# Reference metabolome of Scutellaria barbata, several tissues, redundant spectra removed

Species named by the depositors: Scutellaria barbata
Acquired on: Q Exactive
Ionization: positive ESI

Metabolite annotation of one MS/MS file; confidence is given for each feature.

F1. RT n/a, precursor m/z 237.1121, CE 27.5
{"peak_mz": [219.1354,219.1013,201.0911,189.0909,186.0673,174.0680,159.0799,158.0728,157.0650,141.0697,135.0806,131.0857,129.0700,121.0649,119.0857,109.1018,107.0858,105.0703,104.0527,95.0855,93.0703,91.0547,81.0704,79.0547,71.0498,69.0706,67.0549,55.0550], "rel": [112,1000,266,675,99,329,165,102,146,195,142,346,231,121,122,89,170,154,97,141,180,179,142,183,91,141,108,108], "assignment": ["","C13H15O3+ (H2O lost)","C13H13O2+ (2 H2O lost)","C12H13O2+ (CH4O2 lost)","","C11H10O2+•","C11H11O+ (C2H6O3 lost)","C11H10O+•","C11H9O+ (C2H8O3 lost)","C11H9+ (C2H8O4 lost)","C9H11O+","C10H11+","C10H9+","C8H9O+","C9H11+","C8H13+","C8H11+","C8H9+","","C7H11+","C7H9+","C7H7+","C6H9+","C6H7+","C4H7O+","C5H9+","C5H7+","C4H7+"]}
Likely formula C13H16O4 ([M+H]+, ion C13H17O4+). (p = 0.83).
Structure candidates for C13H16O4 [M+H]+, most likely first: COc1cc(C2OCC3COCC32)ccc1O (0.11); 7,7-bis(hydroxymethyl)-3-methoxy-8H-naphthalen-2-ol, COc1cc2c(cc1O)CC(CO)(CO)C=C2 (0.03); not listed (0.86)

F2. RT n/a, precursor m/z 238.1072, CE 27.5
{"peak_mz": [181.0858,163.0753,139.0389,135.0804,126.0313,125.0235,121.0648,111.0443,107.0495,55.0551], "rel": [1000,429,475,143,80,138,44,68,92,83], "assignment": ["C10H13O3+ (C2H3NO lost)","C10H11O2+ (C2H5NO2 lost)","","C9H11O+","","","C8H9O+","","C7H7O+",""]}
Level 3: C12H15NO4 | [M+H]+ | 3-Hydroxycarbofuran or isomer | C(=O)(NC)Oc1cccc2c1OC(C)(C)C2O. Belongs to Coumarans.

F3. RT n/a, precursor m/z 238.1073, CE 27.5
{"peak_mz": [181.0858,163.0753,145.0648,135.0804,117.0701,115.0545,107.0495,71.0499,58.0296], "rel": [1000,668,214,327,170,49,198,56,158], "assignment": ["C10H13O3+ (*Oc1cccc2c1OC(C)(C)C2O)","C10H11O2+ (*c1cccc2c1OC(C)(C)C2O)","C10H9O+ (C2H7NO3 lost)","C9H11O+","C9H9+","C9H7+","C7H7O+","C4H7O+",""]}
Neutral formula C12H15NO4 ([M+H]+); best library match 3-Hydroxycarbofuran, SMILES CNC(=O)Oc1cccc2c1OC(C)(C)C2O. Class: Organoheterocyclic compounds > Coumarans.

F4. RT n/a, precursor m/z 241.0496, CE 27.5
{"peak_mz": [241.0494,213.0546,157.0133,153.0334,139.0026,111.0080,105.0339,103.0547,68.9979], "rel": [1000,49,41,29,561,50,78,100,479], "assignment": ["C14H9O4+ (precursor)","C13H9O3+ (CO lost)","","","","C5H3O3+","C7H5O+","","C3HO2+"]}
Likely formula C14H8O4 ([M+H]+, ion C14H9O4+). (p = 0.98).
Structure candidates for C14H8O4 [M+H]+, most likely first: O=c1cc(-c2ccccc2)oc2ccoc(=O)c12 (in silico) (0.20); O=C1CC(=O)c2c1oc(-c1ccccc1)cc2=O (in silico) (0.03); not listed (0.77)

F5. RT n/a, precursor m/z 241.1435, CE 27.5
{"peak_mz": [223.1326,195.1379,181.0859,177.1275,171.0440,159.1170,149.1325,137.0961,135.1169,135.0805,133.1010,126.0108,123.0808,121.1016,121.0650,119.0858,109.1016,108.0448,107.0859,105.0702,95.0861,95.0496,93.0704,91.0547,81.0705,69.0343,67.0551,55.0551], "rel": [187,209,90,1000,85,199,329,914,480,534,113,81,237,155,270,272,126,96,555,91,143,81,272,105,106,183,115,105], "assignment": ["C13H19O3+ (H2O lost)","C12H19O2+ (CH2O2 lost)","C10H13O3+ (C3H8O lost)","C12H17O+ (CH2O2 + H2O lost)","","C12H15+ (CH6O4 lost)","C11H17+ (C2H4O4 lost)","C9H13O+","C10H15+","C9H11O+","C10H13+","","C8H11O+","C9H13+","C8H9O+","C9H11+","C8H13+","","C8H11+","C8H9+","C7H11+","C6H7O+","C7H9+","C7H7+","C6H9+","C4H5O+","C5H7+","C4H7+"]}
Likely formula C13H20O4 ([M+H]+, ion C13H21O4+). (p = 0.97)

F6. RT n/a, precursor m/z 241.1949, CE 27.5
{"peak_mz": [241.1948,213.1631,199.1481,185.1323,173.1323,171.1167,159.1167,157.1011,156.0935,147.1166,145.1011,143.0855,142.0775,133.1012,131.0855,129.0698,121.1014,119.0857,109.1014,107.0859,105.0702,95.0859,93.0703,91.0546,81.0705,79.0549,67.0549,55.0550], "rel": [1000,47,160,285,55,245,132,189,48,91,156,218,46,102,104,82,50,113,43,77,157,105,96,72,105,50,50,49], "assignment": ["C18H25+ (precursor)","C16H21+ (C2H4 lost)","C15H19+ (C3H6 lost)","C14H17+ (C4H8 lost)","C13H17+ (C5H8 lost)","C13H15+ (C5H10 lost)","C12H15+ (C6H10 lost)","C12H13+ (C6H12 lost)","C12H12+•","C11H15+ (C7H10 lost)","C11H13+ (C7H12 lost)","C11H11+ (C7H14 lost)","C11H10+•","C10H13+","C10H11+","C10H9+","C9H13+","C9H11+","C8H13+","C8H11+","C8H9+","C7H11+","C7H9+","C7H7+","C6H9+","C6H7+","C5H7+","C4H7+"]}
The ion is C18H25+. (p = 1.00)

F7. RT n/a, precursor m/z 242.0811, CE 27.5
{"peak_mz": [242.0811,225.0545,214.0863,197.0597,169.0648,164.0342,155.0493,141.0699,138.0186,115.0544,105.0338,68.9979], "rel": [154,1000,52,96,89,36,34,165,146,39,39,54], "assignment": ["C14H12NO3+ (precursor)","C14H9O3+ (NH3 lost)","C13H12NO2+ (CO lost)","C13H9O2+ (CH3NO lost)","C12H9O+ (C2H3NO2 lost)","","","C11H9+","C6H4NO3+","","","C3HO2+"]}
The ion is C14H12NO3+. (p = 0.99)

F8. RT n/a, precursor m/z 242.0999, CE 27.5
{"peak_mz": [242.0998,224.0893,210.0871,164.0818,153.0523,139.0388,134.9967,128.0711,126.0106,120.9685,116.9865,112.0373,111.0444,98.9758,97.0287,86.9904,85.0291,80.0503,74.0605,70.0658,56.9656], "rel": [1000,75,13,7,62,35,7,6,25,6,16,67,28,18,6,8,5,33,6,12,11], "assignment": ["C9H17NNaO5+ (precursor)","C9H15NNaO4+ (H2O lost)","","","C6H10NaO3+ (C3H7NO2 lost)","C7H7O3+","","C6H10NO2+","","","","C3H7NNaO2+","C6H7O2+","","C5H5O2+","","C4H5O2+","C5H6N+","C3H8NO+","C4H8N+",""]}
C9H17NO5, seen as [M+Na]+; assigned to pantothenic acid, CC(C)(CO)C(O)C(=O)NCCC(=O)O. Likely class: Organooxygen compounds. (p = 0.93).
Structure candidates for C9H17NO5 [M+Na]+, most likely first: pantothenic acid, CC(C)(CO)C(O)C(=O)NCCC(=O)O (0.93); not listed (0.07)
